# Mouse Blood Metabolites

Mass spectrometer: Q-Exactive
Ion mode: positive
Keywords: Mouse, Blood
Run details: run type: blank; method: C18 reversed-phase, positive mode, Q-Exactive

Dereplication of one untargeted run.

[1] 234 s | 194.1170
intense (over 30%) at m/z 135.0442 [C8H7O2+ loss of C3H9N], 194.1178 [C11H16NO2+ (precursor)].
moderate (10 to 30%) at m/z 58.0655 [C3H8N+], 109.9587, 113.9639, 131.9760, 167.0703, 176.1057.
faint (up to 10%) at m/z 95.0501 [C6H7O+ loss of C5H9NO], 108.9626, 110.0714, 111.0807 [C7H11O+ loss of C4H5NO], 111.0929, 124.0886, 134.0730, 135.0811 [C9H11O+ loss of C2H5NO], 149.9638, 151.0999 [C9H13NO+•], 153.1138, 153.9486, 171.9621, 172.9801.
Interpretation: Composition C11H16NO2+; not identified further. (p = 0.92).
Chance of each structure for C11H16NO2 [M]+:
- 0.22 (4-carboxyphenyl)methyl-trimethylazanium, C[N+](C)(C)Cc1ccc(C(=O)O)cc1
- 0.06 (3-carboxyphenyl)methyl-trimethylazanium, C[N+](C)(C)Cc1cccc(C(=O)O)c1
- 0.72 none of these

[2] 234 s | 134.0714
intense (over 30%) at m/z 93.0447 [C5H5N2+ loss of C2H3N], 94.0526 [C5H6N2+•], 134.0714 [C7H8N3+ (precursor)].
moderate (10 to 30%) at m/z 64.9276, 123.9645.
faint (up to 10%) at m/z 69.0212, 84.0319, 90.0007, 95.0606 [C5H7N2+ loss of C2HN], 108.0683.
Interpretation: Composition C7H8N3+; not identified further. (p = 1.00)

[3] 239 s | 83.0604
intense (over 30%) at m/z 56.0499 [C3H6N+ loss of HCN], 83.0605 [C4H7N2+ (precursor)].
faint (up to 10%) at m/z 57.0533.
Interpretation: C4H7N2+; most likely C4H6N2 as [M+H]+. No structure assigned. Likely class: Azoles. (p = 0.98).
Chance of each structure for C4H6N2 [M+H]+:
- 0.26 Fomepizole, Cc1cn[nH]c1
- 0.09 4-methylimidazole, Cc1cnc[nH]1
- 0.07 1-Methylimidazole, Cn1ccnc1
- 0.58 none of these

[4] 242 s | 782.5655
intense (over 30%) at m/z 184.0735.
moderate (10 to 30%) at m/z 86.0965 [C5H12N+], 146.9819 [C2H5NaO4P+].
faint (up to 10%) at m/z 124.9999, 185.0771, 599.4998.
Interpretation: Composition C42H82NNaO8P+; not identified further. Likely class: Glycerophospholipids. (p = 0.95)

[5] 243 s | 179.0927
intense (over 30%) at m/z 137.0824 [C6H9N4+ loss of C2H2O].
moderate (10 to 30%) at m/z 95.0604 [C5H7N2+ loss of C3H4N2O], 179.0929 [C8H11N4O+ (precursor)].
faint (up to 10%) at m/z 58.0656, 68.0498 [C4H6N+], 96.0556, 110.0714, 119.0493, 120.0559 [C6H6N3+ loss of C2H5NO], 138.0864.
Interpretation: Composition C8H11N4O+; not identified further. (p = 1.00)

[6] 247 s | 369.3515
intense (over 30%) at m/z 81.0699 [C6H9+], 95.0855 [C7H11+], 109.1012 [C8H13+], 135.1169 [C10H15+], 147.1169 [C11H15+], 161.1324 [C12H17+], 369.3513 [C27H45+ (precursor)].
moderate (10 to 30%) at m/z 57.0703 [C4H9+], 69.0701 [C5H9+], 71.0858 [C5H11+], 83.0856 [C6H11+], 93.0698 [C7H9+], 97.1011 [C7H13+], 105.0699 [C8H9+], 107.0855 [C8H11+], 119.0856 [C9H11+], 121.1012 [C9H13+], 123.1168 [C9H15+], 133.1013 [C10H13+], 149.1325 [C11H17+], 175.1482 [C13H19+], 215.1794 [C16H23+].
Interpretation: Composition C27H45+; not identified further. Likely class: Steroids and steroid derivatives. (p = 1.00)

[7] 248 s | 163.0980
intense (over 30%) at m/z 54.0344 [C3H4N+], 81.0449 [C4H5N2+ loss of C4H6N2], 82.0526, 113.9638, 122.0714 [C6H8N3+ loss of C2H3N], 123.0792 [C6H9N3+•], 131.9745, 163.0978 [C8H11N4+ (precursor)].
moderate (10 to 30%) at m/z 72.9372, 83.0136, 83.0492, 83.0603 [C4H7N2+ loss of C4H4N2], 90.9485, 95.0612 [C5H7N2+ loss of C3H4N2], 99.0441, 107.0617, 117.0549, 121.0637 [C6H7N3+•], 136.0886, 139.9840, 140.0819, 148.0888.
Interpretation: Composition C8H11N4+; not identified further. (p = 1.00)

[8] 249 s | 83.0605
intense (over 30%) at m/z 56.0499 [C3H6N+ loss of HCN], 83.0605 [C4H7N2+ (precursor)].
faint (up to 10%) at m/z 57.0533.
Interpretation: C4H7N2+; most likely C4H6N2 as [M+H]+. No structure assigned. (p = 0.95).
Chance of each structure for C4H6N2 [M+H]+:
- 0.39 Fomepizole, Cc1cn[nH]c1
- 0.09 4-methylimidazole, Cc1cnc[nH]1
- 0.52 none of these

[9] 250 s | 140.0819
intense (over 30%) at m/z 98.0712 [C4H8N3+ loss of C2H2O], 99.0552 [C4H7N2O+ loss of C2H3N], 122.0713 [C6H8N3+ loss of H2O], 140.0820 [C6H10N3O+ (precursor)].
moderate (10 to 30%) at m/z 58.0292 [C2H4NO+ loss of C4H6N2], 74.0966, 113.9637, 116.9720, 131.9743.
faint (up to 10%) at m/z 57.0452 [C2H5N2+ loss of C4H5NO], 58.0655, 71.0606 [C3H7N2+ loss of C3H3NO], 72.9373, 81.0448, 90.9477, 95.0602 [C5H7N2+ loss of CH3NO], 97.0760 [C5H9N2+ loss of HNCO], 99.0743, 118.9675, 123.0553, 123.0749, 123.0917.
Interpretation: Composition C6H10N3O+; not identified further. (p = 0.99)

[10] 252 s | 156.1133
intense (over 30%) at m/z 70.0660 [C4H8N+ loss of C3H6N2O], 72.0810 [C4H10N+ loss of C3H4N2O], 97.0760 [C5H9N2+ loss of C2H5NO], 98.0964 [C6H12N+ loss of CH2N2O], 110.0714 [C5H8N3+ loss of C2H6O], 111.0917 [C6H11N2+ loss of CH3NO], 112.0756 [C6H10NO+ loss of CH4N2], 112.0871 [C5H10N3+ loss of C2H4O], 113.0710 [C5H9N2O+ loss of C2H5N], 113.1073 [C6H13N2+ loss of HNCO], 114.1028 [C5H12N3+ loss of C2H2O], 115.9642, 140.0837.
moderate (10 to 30%) at m/z 87.0555 [C3H7N2O+ loss of C4H7N], 96.0808 [C6H10N+ loss of CH4N2O], 98.0723, 100.1120 [C6H14N+ loss of CN2O], 112.1118, 114.0665 [C4H8N3O+ loss of C3H6], 133.9750, 139.1250, 156.1150 [C7H14N3O+ (precursor)].
Interpretation: Composition C7H14N3O+; not identified further. (p = 0.97)

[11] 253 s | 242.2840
intense (over 30%) at m/z 57.0703 [C4H9+], 242.2840 [C16H36N+ (precursor)].
moderate (10 to 30%) at m/z 71.0858 [C5H11+], 85.1012 [C6H13+].
faint (up to 10%) at m/z 58.0741, 159.9714, 161.0822, 177.9820, 202.1085, 220.1218.
Interpretation: Composition C16H36N+; not identified further. Likely class: Organonitrogen compounds. (p = 1.00)

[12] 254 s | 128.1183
intense (over 30%) at m/z 70.0654 [C4H8N+ loss of C2H6N2], 111.0917 [C6H11N2+ loss of NH3].
moderate (10 to 30%) at m/z 72.0810 [C4H10N+ loss of C2H4N2], 83.0604 [C4H7N2+ loss of C2H7N], 84.0808 [C5H10N+ loss of CH4N2], 85.0761 [C4H9N2+ loss of C2H5N], 128.1198 [C6H14N3+ (precursor)].
faint (up to 10%) at m/z 55.0547 [C4H7+ loss of C2H7N3], 58.0656 [C3H8N+ loss of C3H6N2], 59.0608 [C2H7N2+ loss of C4H7N], 82.0652 [C5H8N+ loss of CH6N2], 84.0445, 84.0557, 86.0063, 86.0601, 87.0554, 87.0917 [C4H11N2+ loss of C2H3N], 88.0757, 110.0602, 112.0759, 112.0963, 113.0709.
Interpretation: Composition C6H14N3+; not identified further. (p = 1.00).
Chance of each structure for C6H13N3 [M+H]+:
- 0.10 2-(2-methyl-4,5-dihydroimidazol-1-yl)ethanamine, CC1=NCCN1CCN
- 0.90 none of these

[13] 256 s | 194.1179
intense (over 30%) at m/z 135.0442 [C8H7O2+ loss of C3H9N], 194.1178 [C11H16NO2+ (precursor)].
moderate (10 to 30%) at m/z 58.0655 [C3H8N+], 109.9588, 113.9650, 151.0997 [C9H13NO+•], 153.1138.
faint (up to 10%) at m/z 95.0493 [C6H7O+ loss of C5H9NO], 110.0715, 111.0802 [C7H11O+ loss of C4H5NO], 111.0918, 112.0872, 124.0885, 131.9742, 135.0814 [C9H11O+ loss of C2H5NO], 136.0497, 136.0885, 153.9506, 167.0704, 171.9611, 172.9796, 176.1057.
Interpretation: Composition C11H16NO2+; not identified further. (p = 0.92).
Chance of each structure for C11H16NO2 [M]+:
- 0.22 (4-carboxyphenyl)methyl-trimethylazanium, C[N+](C)(C)Cc1ccc(C(=O)O)cc1
- 0.06 (3-carboxyphenyl)methyl-trimethylazanium, C[N+](C)(C)Cc1cccc(C(=O)O)c1
- 0.72 none of these

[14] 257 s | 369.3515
intense (over 30%) at m/z 81.0700 [C6H9+], 83.0856 [C6H11+], 95.0855 [C7H11+], 109.1012 [C8H13+], 135.1169 [C10H15+], 147.1169 [C11H15+], 149.1326 [C11H17+], 161.1324 [C12H17+], 369.3515 [C27H45+ (precursor)].
moderate (10 to 30%) at m/z 57.0703 [C4H9+], 69.0701 [C5H9+], 71.0858 [C5H11+], 93.0699 [C7H9+], 97.1012 [C7H13+], 105.0699 [C8H9+], 107.0855 [C8H11+], 119.0856 [C9H11+], 121.1013 [C9H13+], 123.1169 [C9H15+], 133.1013 [C10H13+], 175.1482 [C13H19+], 215.1794 [C16H23+].
Interpretation: Composition C27H45+; not identified further. Likely class: Steroids and steroid derivatives. (p = 1.00)

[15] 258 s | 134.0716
intense (over 30%) at m/z 93.0447 [C5H5N2+ loss of C2H3N], 94.0525 [C5H6N2+•], 134.0714 [C7H8N3+ (precursor)].
moderate (10 to 30%) at m/z 64.9276, 123.9645.
faint (up to 10%) at m/z 69.0211, 74.0603, 84.0318, 95.0605 [C5H7N2+ loss of C2HN], 108.0683, 115.0868.
Interpretation: Composition C7H8N3+; not identified further. (p = 1.00)

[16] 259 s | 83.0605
intense (over 30%) at m/z 56.0499 [C3H6N+ loss of HCN], 83.0605 [C4H7N2+ (precursor)].
faint (up to 10%) at m/z 57.0532.
Interpretation: C4H7N2+; most likely C4H6N2 as [M+H]+. No structure assigned. (p = 0.95).
Chance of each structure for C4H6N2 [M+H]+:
- 0.39 Fomepizole, Cc1cn[nH]c1
- 0.09 4-methylimidazole, Cc1cnc[nH]1
- 0.52 none of these

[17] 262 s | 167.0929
intense (over 30%) at m/z 125.0824 [C5H9N4+ loss of C2H2O].
moderate (10 to 30%) at m/z 84.9598, 124.0872 [C6H10N3+ loss of HNCO], 167.0929 [C7H11N4O+ (precursor)].
faint (up to 10%) at m/z 84.0809, 102.9703, 109.0761 [C6H9N2+ loss of CH2N2O], 111.0918 [C6H11N2+ loss of CN2O], 126.0861, 150.1025.
Interpretation: C7H11N4O+; most likely C7H10N4O as [M+H]+. No structure assigned. Likely class: Organonitrogen compounds. (p = 0.93).
Chance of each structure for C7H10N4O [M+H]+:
- 0.06 CC(=O)Nc1nc(C)nc(C)n1 (in silico)
- 0.05 CC(=O)Nc1nnc(C)c(C)n1 (in silico)
- 0.04 N-[6-(methylamino)pyrimidin-4-yl]acetamide, CNc1cc(NC(C)=O)ncn1
- 0.85 none of these

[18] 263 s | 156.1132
intense (over 30%) at m/z 72.0810 [C4H10N+ loss of C3H4N2O], 97.0762 [C5H9N2+ loss of C2H5NO], 110.0714 [C5H8N3+ loss of C2H6O], 111.0917 [C6H11N2+ loss of CH3NO], 112.0757 [C6H10NO+ loss of CH4N2], 112.0871 [C5H10N3+ loss of C2H4O], 113.1073 [C6H13N2+ loss of HNCO], 114.1027 [C5H12N3+ loss of C2H2O], 115.9642, 140.0837.
moderate (10 to 30%) at m/z 58.0656 [C3H8N+ loss of C4H6N2O], 70.0654 [C4H8N+ loss of C3H6N2O], 74.9378, 98.0714 [C4H8N3+ loss of C3H6O], 98.0965 [C6H12N+ loss of CH2N2O], 112.1121, 113.0712 [C5H9N2O+ loss of C2H5N], 113.9651, 133.9747, 139.0867 [C7H11N2O+ loss of NH3], 139.1232, 156.1147 [C7H14N3O+ (precursor)].
Interpretation: Composition C7H14N3O+; not identified further. (p = 0.97)

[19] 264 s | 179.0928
intense (over 30%) at m/z 137.0824 [C6H9N4+ loss of C2H2O].
moderate (10 to 30%) at m/z 95.0603 [C5H7N2+ loss of C3H4N2O], 179.0928 [C8H11N4O+ (precursor)].
faint (up to 10%) at m/z 68.0498 [C4H6N+], 96.0556, 110.0714, 119.0492, 120.0559 [C6H6N3+ loss of C2H5NO], 138.0864.
Interpretation: Composition C8H11N4O+; not identified further. (p = 1.00)

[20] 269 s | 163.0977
intense (over 30%) at m/z 54.0343 [C3H4N+], 81.0448 [C4H5N2+ loss of C4H6N2], 82.0526, 122.0714 [C6H8N3+ loss of C2H3N], 123.0805, 163.0977 [C8H11N4+ (precursor)].
moderate (10 to 30%) at m/z 83.0604 [C4H7N2+ loss of C4H4N2], 95.0603 [C5H7N2+ loss of C3H4N2], 121.0642 [C6H7N3+•], 123.0678, 136.0888, 140.0819.
faint (up to 10%) at m/z 68.0498 [C4H6N+ loss of C4H5N3], 97.0770 [C5H9N2+ loss of C3H2N2], 98.0724, 107.0616, 109.0760 [C6H9N2+ loss of C2H2N2], 113.9638, 117.0546, 120.0556 [C6H6N3+ loss of C2H5N], 124.0885, 148.0890.
Interpretation: Composition C8H11N4+; not identified further. (p = 1.00)
